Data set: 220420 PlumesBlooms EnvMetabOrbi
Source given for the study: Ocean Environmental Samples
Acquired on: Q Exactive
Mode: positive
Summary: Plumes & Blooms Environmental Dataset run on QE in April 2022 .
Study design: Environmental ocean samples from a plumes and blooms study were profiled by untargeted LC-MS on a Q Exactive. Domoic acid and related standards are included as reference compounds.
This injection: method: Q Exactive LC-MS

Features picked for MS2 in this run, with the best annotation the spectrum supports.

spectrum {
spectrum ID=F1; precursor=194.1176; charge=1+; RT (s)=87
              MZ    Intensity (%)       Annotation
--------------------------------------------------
        194.1177              100 C11H16NO2+ precursor
        121.0887                6       C8H11N+•
        176.1068                5 C11H14NO+ loss of H2O
        147.1169                3
        138.0662                3
        176.0702                3
        135.0442                2 C8H7O2+ loss of C3H9N
        166.0862                2 C9H12NO2+ loss of C2H4
        148.1123                1 C10H14N+ loss of CH2O2
        162.0914                1 C10H12NO+ loss of CH4O
        148.0756                1 C9H10NO+ loss of C2H6O
        135.0803                1 C9H11O+ loss of C2H5NO
        107.0853                1 C8H11+ loss of C3H5NO2
         91.0542                1          C7H7+
         85.0283                1        C4H5O2+
         93.0699                1          C7H9+
        163.0610                1
        179.0804                1
        124.0505                1
        170.9729                1
        120.0809                1 C8H10N+ loss of C3H6O2
         88.0393                1       C3H6NO2+
        134.0962                1 C9H12N+ loss of C2H4O2
        152.0701                1 C8H10NO2+ loss of C3H6
}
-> Ion formula C11H16NO2+; adduct and structure open.

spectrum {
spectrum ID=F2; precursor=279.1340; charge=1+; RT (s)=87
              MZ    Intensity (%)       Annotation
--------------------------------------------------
        279.1353              100 C14H19N2O4+ precursor
        149.0235               26        C8H5O3+
        261.1237               14 C14H17N2O3+ loss of H2O
        261.0872                5
        233.1290                4 C13H17N2O2+ loss of CH2O2
        262.1079                3 C14H16NO4+ loss of NH3
        150.0581                3
        235.1438                2 C13H19N2O2+ loss of CO2
        217.0980                2 C12H13N2O2+ loss of C2H6O2
        243.1123                2 C14H15N2O2+ loss of 2 H2O
        217.1346                2 C13H17N2O+ loss of CH2O3
        235.1077                2 C12H15N2O3+ loss of C2H4O
        233.0922                2 C12H13N2O3+ loss of C2H6O
        216.1229                2
        133.0316                2
        202.1080                2 C9H16NO4+ loss of C5H3N
        219.1135                2 C12H15N2O2+ loss of C2H4O2
        261.1597                2
         99.0439                2        C5H7O2+
        104.0530                1
        262.0724                1
         84.0446                1        C4H6NO+
        216.1019                1 C13H14NO2+ loss of CH5NO2
        163.0866                1      C9H11N2O+
        234.1130                1 C13H16NO3+ loss of CH3NO
        234.1333                1
        251.1035                1 C12H15N2O4+ loss of C2H4
        101.0597                1        C5H9O2+
        220.0982                1
        218.1181                1
        215.1194                1
        244.0961                1
         95.0492                1
        191.1187                1
        247.1078                1
        216.0668                1
}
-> Ion formula C14H19N2O4+; adduct and structure open.

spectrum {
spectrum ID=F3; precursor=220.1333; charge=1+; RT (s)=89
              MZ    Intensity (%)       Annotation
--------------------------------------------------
        220.1332              100 C13H18NO2+ precursor
        202.1227                3 C13H16NO+ loss of H2O
        174.1276                3 C12H16N+ loss of CH2O2
         90.0550                2       C3H8NO2+
        205.1584                2
        202.0854                1
        202.1061                1
        170.0811                1
        174.0908                1 C11H12NO+ loss of C2H6O
        189.0663                1
        113.0598                1        C6H9O2+
        142.0863                1 C7H12NO2+ loss of C6H6
        128.0704                1 C6H10NO2+ loss of C7H8
        192.1017                1 C11H14NO2+ loss of C2H4
        111.0441                1        C6H7O2+
        124.0755                1 C7H10NO+ loss of C6H8O
        110.0599                1        C6H8NO+
        176.1067                1 C11H14NO+ loss of C2H4O
        175.0867                1
        161.0792                1
        138.0549                1 C7H8NO2+ loss of C6H10
        125.0596                1 C7H9O2+ loss of C6H9N
        184.0967                1
        203.0826                1
        185.0815                1
        202.0168                1
        132.0807                1 C9H10N+ loss of C4H8O2
}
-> Ion formula C13H18NO2+; adduct and structure open.

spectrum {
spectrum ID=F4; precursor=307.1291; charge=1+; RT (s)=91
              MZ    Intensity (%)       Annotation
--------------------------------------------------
        307.1299              100 C15H19N2O5+ precursor
        289.1187               17 C15H17N2O4+ loss of H2O
        245.1297                4
        261.1230                4 C14H17N2O3+ loss of CH2O2
        271.1076                3 C15H15N2O3+ loss of 2 H2O
        289.1538                3
        263.1393                3 C14H19N2O3+ loss of CO2
        289.0827                3
        290.1056                2
        152.0706                2      C8H10NO2+
        243.1124                1 C14H15N2O2+ loss of CH2O2 + H2O
        136.0753                1       C8H10NO+
        218.1180                1 C13H16NO2+ loss of C2H3NO3
        263.1794                1
        110.0601                1        C6H8NO+
        244.0962                1 C14H14NO3+ loss of CH5NO2
        229.0991                1
        245.0914                1 C13H13N2O3+ loss of C2H6O2
        272.0905                1
        279.1342                1 C14H19N2O4+ loss of CO
        174.0909                1      C11H12NO+
        166.0865                1      C9H12NO2+
        138.0550                1       C7H8NO2+
        219.1134                1 C12H15N2O2+ loss of C3H4O3
        201.1027                1     C12H13N2O+
        271.0740                1
        162.0908                1      C10H12NO+
        147.0806                1       C10H11O+
        247.1090                1
        262.1065                1
        271.1415                1
        168.0665                1      C8H10NO3+
        202.0864                1     C12H12NO2+
        261.0871                1 C13H13N2O4+ loss of C2H6O
        263.1042                1
        124.0757                1       C7H10NO+
}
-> Ion formula C15H19N2O5+; adduct and structure open.

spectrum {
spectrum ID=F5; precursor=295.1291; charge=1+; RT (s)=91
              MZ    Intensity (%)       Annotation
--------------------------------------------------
        295.1299              100 C14H19N2O5+ precursor
        277.1186               34 C14H17N2O4+ loss of H2O
        259.1075                8 C14H15N2O3+ loss of 2 H2O
        277.0828                7
        222.1214                7
        278.1035                7 C14H16NO5+ loss of NH3
        249.1236                7 C13H17N2O3+ loss of CH2O2
        231.1147                6
        233.1284                6 C13H17N2O2+ loss of CH2O3
        123.0793                4
        120.0807                4        C8H10N+
        232.0970                4 C13H14NO3+ loss of CH5NO2
        221.1157                4
        277.1553                4
        235.1088                3 C12H15N2O3+ loss of C2H4O2
        250.1081                3 C13H16NO4+ loss of CH3NO
        161.0962                3       C11H13O+
        250.1446                2
        207.1132                2 C11H15N2O2+ loss of C3H4O3
        215.1182                2 C13H15N2O+ loss of CH4O4
        251.1030                2 C12H15N2O4+ loss of C2H4O
        204.1085                2
        140.0706                2      C7H10NO2+
        233.0919                2 C12H13N2O3+ loss of C2H6O2
        188.1072                2      C12H14NO+
        260.0915                2 C14H14NO4+ loss of H2O + NH3
        205.0975                2 C11H13N2O2+ loss of C3H6O3
        251.1397                2 C13H19N2O3+ loss of CO2
        234.1129                2 C13H16NO3+ loss of CH3NO2
        278.1464                2
        217.0983                2 C12H13N2O2+ loss of C2H6O3
        122.0711                2
        206.0815                2 C11H12NO3+ loss of C3H7NO2
        259.0697                2
        178.0874                2
        138.0556                2       C7H8NO2+
}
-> Ion formula C14H19N2O5+; adduct and structure open.

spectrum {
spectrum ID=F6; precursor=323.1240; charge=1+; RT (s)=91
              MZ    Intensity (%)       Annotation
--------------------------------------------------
        323.1246              100 C15H19N2O6+ precursor
        305.1134               28 C15H17N2O5+ loss of H2O
        277.1190               14 C14H17N2O4+ loss of CH2O2
        305.1501               13
        306.0956                8
        287.1022                7 C15H15N2O4+ loss of 2 H2O
        261.1239                7 C14H17N2O3+ loss of CH2O3
        259.1093                6
        261.1500                5
        306.1408                5
        263.1027                5 C13H15N2O4+ loss of C2H4O2
        288.0872                4 C15H14NO5+ loss of H2O + NH3
        279.1349                4 C14H19N2O4+ loss of CO2
        260.0919                4 C14H14NO4+ loss of CH5NO2
        216.1023                4     C13H14NO2+
        168.0655                4      C8H10NO3+
        243.1129                4 C14H15N2O2+ loss of CH4O4
        233.1284                4 C13H17N2O2+ loss of C2H2O4
        278.1083                3
        262.1086                3
        287.1375                3
        305.0762                3
        124.0757                3       C7H10NO+
        291.0963                3
        232.0969                3 C13H14NO3+ loss of C2H5NO3
        138.0549                3       C7H8NO2+
        122.0604                3        C7H8NO+
        244.0977                3 C14H14NO3+ loss of CH5NO3
        231.1152                3
        217.0997                3
        136.0757                2       C8H10NO+
        145.1014                2        C11H13+
        234.1125                2 C13H16NO3+ loss of C2H3NO3
        188.1073                2      C12H14NO+
        295.1284                2 C14H19N2O5+ loss of CO
        151.0754                2       C9H11O2+
}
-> Ion formula C15H19N2O6+; adduct and structure open.

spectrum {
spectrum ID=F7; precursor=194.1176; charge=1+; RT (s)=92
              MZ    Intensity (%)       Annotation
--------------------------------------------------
        194.1176              100 C11H16NO2+ precursor
        121.0887                6       C8H11N+•
        176.1070                4 C11H14NO+ loss of H2O
        147.1169                4
        176.0702                3
        166.0864                2 C9H12NO2+ loss of C2H4
        138.0663                2
        135.0444                2 C8H7O2+ loss of C3H9N
        162.0913                1 C10H12NO+ loss of CH4O
        148.1118                1 C10H14N+ loss of CH2O2
        148.0757                1 C9H10NO+ loss of C2H6O
        120.0809                1 C8H10N+ loss of C3H6O2
        124.0507                1
        135.0809                1 C9H11O+ loss of C2H5NO
        134.0968                1 C9H12N+ loss of C2H4O2
        107.0857                1 C8H11+ loss of C3H5NO2
        179.0801                1
         91.0543                1          C7H7+
        163.0611                1
         93.0699                1          C7H9+
        177.1022                1
        176.1435                1
}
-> Ion formula C11H16NO2+; adduct and structure open.

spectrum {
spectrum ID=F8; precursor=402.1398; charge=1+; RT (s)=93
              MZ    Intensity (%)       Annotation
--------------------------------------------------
        367.1033              100 C17H19O9+ loss of H2O + NH3
        349.0917               85 C17H17O8+ loss of 2 H2O + NH3
        321.0975               54 C16H17O7+ loss of CH7NO3
        303.0866               42 C16H15O6+ loss of CH9NO4
        339.1089               40
        385.1117               39
        349.1288               39
        331.0819               33 C17H15O7+ loss of H9NO3
        275.0917               32      C15H15O5+
        303.1230               30
        331.1178               24
        367.1397               22
        229.0859               21      C14H13O3+
        293.1018               20      C15H17O6+
        231.1013               20      C14H15O3+
        285.0760               19      C16H13O5+
        321.0612               18 C15H13O8+ loss of C2H11NO2
        257.0813               18      C15H13O4+
        367.0652               18
        257.1174               18      C16H17O3+
        321.1336               17
        225.0433               16
        213.0911               16      C14H13O2+
        241.0856               16      C15H13O3+
        339.0711               16 C15H15O9+ loss of C2H9NO
        357.9681               16
        259.0967               15      C15H15O4+
        307.0814               15 C15H15O7+ loss of C2H9NO3
        247.0963               15      C14H15O4+
        275.9157               14
        285.1121               14
        233.0813               13      C13H13O4+
        215.0706               13      C13H11O3+
        305.1025               13 C16H17O6+ loss of CH7NO4
        189.0906               13      C12H13O2+
        277.1070               12      C15H17O5+
}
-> Ion C17H24NO10+, likely [M+NH4]+ of C17H20O10; structure open.

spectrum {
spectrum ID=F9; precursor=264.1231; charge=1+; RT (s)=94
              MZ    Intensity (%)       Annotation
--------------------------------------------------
        264.1236              100 C14H18NO4+ precursor
        246.1120               12 C14H16NO3+ loss of H2O
        218.1174                5 C13H16NO2+ loss of CH2O2
        220.1332                4 C13H18NO2+ loss of CO2
        246.1483                3
        202.1227                2 C13H16NO+ loss of CH2O3
        204.1027                2 C12H14NO2+ loss of C2H4O2
        246.0725                2
        200.1067                2 C13H14NO+ loss of CH2O2 + H2O
        160.1121                2       C11H14N+
        247.1082                1
        112.0757                1       C6H10NO+
        228.1021                1 C14H14NO2+ loss of 2 H2O
        236.1283                1 C13H18NO3+ loss of CO
        156.0656                1      C7H10NO3+
        190.0859                1 C11H12NO2+ loss of C3H6O2
        222.1133                1 C12H16NO3+ loss of C2H2O
        174.0913                1 C11H12NO+ loss of C3H6O3
        229.0711                1
        232.0974                1 C13H14NO3+ loss of CH4O
        178.0865                1 C10H12NO2+ loss of C4H6O2
        176.1066                1 C11H14NO+ loss of C3H4O3
         95.0491                1         C6H7O+
        228.1381                1
        220.0951                1
        179.0697                1 C10H11O3+ loss of C4H7NO
        211.0600                1
        229.1063                1
        218.0802                1
        172.1116                1 C12H14N+ loss of C2H4O4
        162.0918                1      C10H12NO+
        183.0656                1 C9H11O4+ loss of C5H7N
        204.1380                1
        164.0701                1      C9H10NO2+
        183.1017                1 C10H15O3+ loss of C4H3NO
        219.1126                1
}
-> Ion formula C14H18NO4+; adduct and structure open.

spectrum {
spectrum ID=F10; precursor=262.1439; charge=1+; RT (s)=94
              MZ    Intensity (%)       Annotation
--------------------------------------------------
        262.1441              100 C15H20NO3+ precursor
        244.1343                3 C15H18NO2+ loss of H2O
        216.1017                1 C13H14NO2+ loss of C2H6O
        227.0919                1
        244.0976                1
        209.0808                1
        216.1391                1 C14H18NO+ loss of CH2O2
        189.0694                1
        244.0701                1
        167.0700                1 C9H11O3+ loss of C6H9N
        152.0708                1      C8H10NO2+
        192.1017                1 C11H14NO2+ loss of C4H6O
        191.0701                1 C11H11O3+ loss of C4H9N
        110.0602                1        C6H8NO+
        234.1131                1 C13H16NO3+ loss of C2H4
        128.0707                1      C6H10NO2+
        234.1489                1 C14H20NO2+ loss of CO
        202.1233                1 C13H16NO+ loss of C2H4O2
        218.1179                1 C13H16NO2+ loss of C2H4O
        172.1124                1 C12H14N+ loss of C3H6O3
        142.0500                1       C6H8NO3+
        198.1281                1 C14H16N+ loss of CH2O2 + H2O
         83.0496                1         C5H7O+
        181.0854                1 C10H13O3+ loss of C5H7N
        146.0966                1       C10H12N+
        125.0599                1        C7H9O2+
        163.0758                1 C10H11O2+ loss of C5H9NO
        203.0806                1
        200.1441                1 C14H18N+ loss of CH2O3
        141.0550                1        C7H9O3+
        109.0648                1         C7H9O+
        135.0805                1        C9H11O+
        244.1698                1
         93.0700                1          C7H9+
}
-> Ion formula C15H20NO3+; adduct and structure open.

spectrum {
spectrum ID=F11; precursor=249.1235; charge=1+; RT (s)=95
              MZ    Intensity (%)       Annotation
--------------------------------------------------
        249.1241              100 C13H17N2O3+ precursor
        187.1232               21 C12H15N2+ loss of CH2O3
        231.1132               18 C13H15N2O2+ loss of H2O
        231.1492                9
        158.0966                6 C11H12N+ loss of C2H5NO3
        202.0865                5 C12H12NO2+ loss of CH5NO
        172.0994                4     C11H12N2+•
        213.1024                4 C13H13N2O+ loss of 2 H2O
        203.1183                4 C12H15N2O+ loss of CH2O2
        144.0810                3       C10H10N+
        205.1332                3 C12H17N2O+ loss of CO2
        232.1343                2
        231.0786                2
        203.0816                1 C11H11N2O2+ loss of C2H6O
        204.1016                1 C12H14NO2+ loss of CH3NO
        232.0966                1 C13H14NO3+ loss of NH3
        221.1292                1 C12H17N2O2+ loss of CO
        231.0399                1
        230.9461                1
        205.0977                1 C11H13N2O2+ loss of C2H4O
        160.0758                1 C10H10NO+ loss of C3H7NO2
        204.1231                1
        161.0709                1 C9H9N2O+ loss of C4H8O2
        216.0903                1
        214.1233                1
        232.0613                1
        170.0966                1
        176.1076                1
        221.0929                1
        162.0916                1
        161.0961                1
        190.0862                1
        207.0774                1
        186.0919                1
        189.1030                1
        175.0868                1
}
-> Ion formula C13H17N2O3+; adduct and structure open.

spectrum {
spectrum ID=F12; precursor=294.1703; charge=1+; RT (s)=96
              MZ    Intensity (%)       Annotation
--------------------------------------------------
        294.1706              100 C16H24NO4+ precursor
        221.1175               25 C13H17O3+ loss of C3H7NO
        161.0963                9       C11H13O+
        203.1069                8 C13H15O2+ loss of C3H9NO2
        165.0548                4        C9H9O3+
        276.1254                3
        277.1188                3
        276.1573                3
        276.0879                2
        179.1067                2      C11H15O2+
        175.1113                2       C12H15O+
        234.1491                1 C14H20NO2+ loss of C2H4O2
        258.1134                1
        230.0819                1
        249.1234                1
        248.0926                1
        232.1332                1 C14H18NO2+ loss of C2H6O2
        234.1128                1 C13H16NO3+ loss of C3H8O
        248.1283                1
        204.1022                1
        162.0916                1
        232.0975                1
        230.1181                1
        234.0768                1
         86.0601                1
        249.0878                1
        233.1273                1
        277.1813                1
        248.1481                1
        111.0439                1
        164.1077                1
        188.1066                1
        258.0759                1
        235.1084                1
         84.0807                1
        167.0700                1
}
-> Ion formula C16H24NO4+; adduct and structure open.

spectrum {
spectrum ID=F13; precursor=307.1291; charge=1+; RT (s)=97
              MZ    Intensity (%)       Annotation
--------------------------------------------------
        307.1300              100 C15H19N2O5+ precursor
        289.1187               22 C15H17N2O4+ loss of H2O
        245.1291                6 C14H17N2O2+ loss of CH2O3
        261.1241                5 C14H17N2O3+ loss of CH2O2
        271.1082                4 C15H15N2O3+ loss of 2 H2O
        289.1546                3
        263.1386                2 C14H19N2O3+ loss of CO2
        243.1128                2 C14H15N2O2+ loss of CH2O2 + H2O
        289.0824                2
        290.1058                2
        279.1349                2 C14H19N2O4+ loss of CO
        244.0963                2 C14H14NO3+ loss of CH5NO2
        247.1084                1 C13H15N2O3+ loss of C2H4O2
        219.1132                1 C12H15N2O2+ loss of C3H4O3
        272.0911                1 C15H14NO4+ loss of H2O + NH3
        262.1089                1
        201.1024                1     C12H13N2O+
        245.0920                1 C13H13N2O3+ loss of C2H6O2
        217.1345                1 C13H17N2O+ loss of C2H2O4
        261.0861                1
        271.1418                1
        244.1185                1
        217.0989                1
         95.0494                1
        205.0976                1
        110.0602                1
        122.0604                1
        290.0715                1
        151.0756                1
        109.0648                1
        160.0761                1
        175.0869                1
        136.0753                1
        163.0752                1
        246.1138                1
        143.0864                1
}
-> Ion formula C15H19N2O5+; adduct and structure open.

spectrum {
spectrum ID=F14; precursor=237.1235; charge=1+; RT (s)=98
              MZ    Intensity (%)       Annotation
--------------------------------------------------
        237.1243              100 C12H17N2O3+ precursor
        219.1122               20 C12H15N2O2+ loss of H2O
        146.0602                9 C9H8NO+ loss of C3H9NO2
        164.0708                8 C9H10NO2+ loss of C3H7NO
        219.0782                7
        220.0964                5 C12H14NO3+ loss of NH3
        191.1186                5 C11H15N2O+ loss of CH2O2
        120.0809                4        C8H10N+
        163.0391                4 C9H7O3+ loss of C3H10N2
        191.0816                3 C10H11N2O2+ loss of C2H6O
        192.0647                3 C10H10NO3+ loss of C2H7N
        136.0762                3       C8H10NO+
        192.1019                3 C11H14NO2+ loss of CH3NO
        175.1228                3 C11H15N2+ loss of CH2O3
        193.0976                2 C10H13N2O2+ loss of C2H4O
        219.1496                2
        175.0872                2 C10H11N2O+ loss of C2H6O2
        149.0233                2 C8H5O3+ loss of C4H12N2
        177.1024                2 C10H13N2O+ loss of C2H4O2
        193.1337                2 C11H17N2O+ loss of CO2
        201.1027                2 C12H13N2O+ loss of 2 H2O
        174.0552                2 C10H8NO2+ loss of C2H9NO
        122.0601                2        C7H8NO+
        138.0550                1 C7H8NO2+ loss of C5H9NO
        151.0866                1 C8H11N2O+ loss of C4H6O2
         87.0442                1        C4H7O2+
        138.1028                1
        177.0660                1 C9H9N2O2+ loss of C3H8O
        127.0752                1       C7H11O2+
        174.0916                1 C11H12NO+ loss of CH5NO2
         94.0653                1         C6H8N+
        178.0863                1 C10H12NO2+ loss of C2H5NO
        179.0809                1 C9H11N2O2+ loss of C3H6O
        150.0554                1 C8H8NO2+ loss of C4H9NO
        173.1074                1 C11H13N2+ loss of CH2O2 + H2O
        150.0914                1 C9H12NO+ loss of C3H5NO2
}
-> Ion formula C12H17N2O3+; adduct and structure open.

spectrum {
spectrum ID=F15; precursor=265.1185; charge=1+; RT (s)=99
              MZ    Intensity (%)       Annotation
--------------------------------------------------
        265.1198              100 C13H17N2O4+ precursor
        247.1083               23 C13H15N2O3+ loss of H2O
        219.1137                7 C12H15N2O2+ loss of CH2O2
        247.1447                5
        221.1288                4 C12H17N2O2+ loss of CO2
        229.0983                3
        248.0907                3
        203.1185                3 C12H15N2O+ loss of CH2O3
        237.1236                2 C12H17N2O3+ loss of CO
        191.1183                2 C11H15N2O+ loss of C2H2O3
        220.0976                2 C12H14NO3+ loss of CH3NO
        201.1027                2 C12H13N2O+ loss of CH2O2 + H2O
        175.1230                2 C11H15N2+ loss of C2H2O4
        175.0866                2 C10H11N2O+ loss of C3H6O3
        204.1024                2 C12H14NO2+ loss of CH3NO2
        247.0713                1
        177.1028                1 C10H13N2O+ loss of C3H4O3
        202.0864                1 C12H12NO2+ loss of CH5NO2
        219.1500                1
        174.1152                1
        205.0977                1 C11H13N2O2+ loss of C2H4O2
        248.1286                1
        176.1076                1 C11H14NO+ loss of C2H3NO3
        179.0810                1 C9H11N2O2+ loss of C4H6O2
        174.0784                1
        221.0920                1 C11H13N2O3+ loss of C2H4O
        173.1074                1 C11H13N2+ loss of C2H4O4
        206.0815                1 C11H12NO3+ loss of C2H5NO
        152.0707                1      C8H10NO2+
        162.0914                1      C10H12NO+
        160.0762                1      C10H10NO+
        220.1167                1
        111.0440                1
        124.0757                1
        122.0710                1
        191.0823                1
}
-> Ion formula C13H17N2O4+; adduct and structure open.

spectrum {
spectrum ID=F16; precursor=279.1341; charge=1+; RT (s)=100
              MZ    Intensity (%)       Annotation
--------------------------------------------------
        279.1353              100 C14H19N2O4+ precursor
        149.0235               24        C8H5O3+
        261.1238               15 C14H17N2O3+ loss of H2O
        261.0877                5
        233.1291                4 C13H17N2O2+ loss of CH2O2
        262.1082                3 C14H16NO4+ loss of NH3
        219.1133                2 C12H15N2O2+ loss of C2H4O2
        247.1080                2 C13H15N2O3+ loss of CH4O
        217.1337                2 C13H17N2O+ loss of CH2O3
        233.0941                2
        215.1396                2
        235.1088                2 C12H15N2O3+ loss of C2H4O
        235.1452                2 C13H19N2O2+ loss of CO2
        217.0975                2 C12H13N2O2+ loss of C2H6O2
        215.1181                2 C13H15N2O+ loss of CH2O2 + H2O
        202.1076                2 C9H16NO4+ loss of C5H3N
        234.1135                2 C13H16NO3+ loss of CH3NO
        243.1133                1 C14H15N2O2+ loss of 2 H2O
        163.0867                1      C9H11N2O+
        244.0966                1 C14H14NO3+ loss of H2O + NH3
        216.1017                1 C13H14NO2+ loss of CH5NO2
        261.1599                1
        136.0755                1       C8H10NO+
        140.0707                1      C7H10NO2+
        220.0971                1 C12H14NO3+ loss of C2H5NO
        162.0917                1      C10H12NO+
        218.1182                1 C13H16NO2+ loss of CH3NO2
        243.0765                1
        192.1022                1
        188.1072                1
        152.0705                1
        190.1227                1
        251.1401                1
        173.0714                1
        124.0755                1
        205.0982                1
}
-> Ion formula C14H19N2O4+; adduct and structure open.

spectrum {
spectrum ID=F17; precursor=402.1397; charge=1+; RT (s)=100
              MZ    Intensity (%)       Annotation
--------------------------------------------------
        367.1036              100 C17H19O9+ loss of H2O + NH3
        349.0924               72 C17H17O8+ loss of 2 H2O + NH3
        321.0973               61 C16H17O7+ loss of CH7NO3
        303.0866               50 C16H15O6+ loss of CH9NO4
        275.9149               43
        385.1149               42
        357.9677               37
        349.1293               34
        331.0811               31 C17H15O7+ loss of H9NO3
        275.0917               30      C15H15O5+
        339.1094               29
         83.0605               28
        331.1182               25
        225.0431               24
        257.0806               23      C15H13O4+
        303.1235               23
        285.1121               23
        367.1397               21
        259.0967               21      C15H15O4+
        229.0877               19
        285.0756               19      C16H13O5+
        321.0602               17 C15H13O8+ loss of C2H11NO2
        367.0650               17
        293.1024               17      C15H17O6+
         95.0604               15
        221.0833               14     C15H11NO+•
        231.1016               14      C14H15O3+
        215.0707               14      C13H11O3+
        213.0907               14      C14H13O2+
        233.0806               14      C13H13O4+
        321.1349               13
        261.0764               13      C14H13O5+
        324.9877               13
        189.0909               12      C12H13O2+
        257.1181               12      C16H17O3+
        203.0709               12      C12H11O3+
}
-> Ion C17H24NO10+, likely [M+NH4]+ of C17H20O10; structure open.

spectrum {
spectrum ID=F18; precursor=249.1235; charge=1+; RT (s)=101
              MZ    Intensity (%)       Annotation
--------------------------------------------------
        249.1240              100 C13H17N2O3+ precursor
        187.1232               27 C12H15N2+ loss of CH2O3
        231.1133               18 C13H15N2O2+ loss of H2O
        231.1489                9
        158.0967                7 C11H12N+ loss of C2H5NO3
        202.0862                6 C12H12NO2+ loss of CH5NO
        172.0996                5     C11H12N2+•
        213.1025                5 C13H13N2O+ loss of 2 H2O
        144.0809                4       C10H10N+
        232.1334                3
        203.1192                3
        231.0790                2
        205.1337                2 C12H17N2O+ loss of CO2
        230.9464                2
        232.0982                1
        170.0972                1 C12H12N+ loss of CH5NO3
        160.0762                1 C10H10NO+ loss of C3H7NO2
        221.1290                1 C12H17N2O2+ loss of CO
        162.0916                1 C10H12NO+ loss of C3H5NO2
        214.1226                1
        231.0405                1
        205.0972                1
        204.1020                1
        132.0806                1
        203.0814                1
        176.1073                1
        146.0963                1
        216.0900                1
        221.0925                1
        150.0563                1
        232.0625                1
        193.1220                1
        186.0762                1
}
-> Ion formula C13H17N2O3+; adduct and structure open.
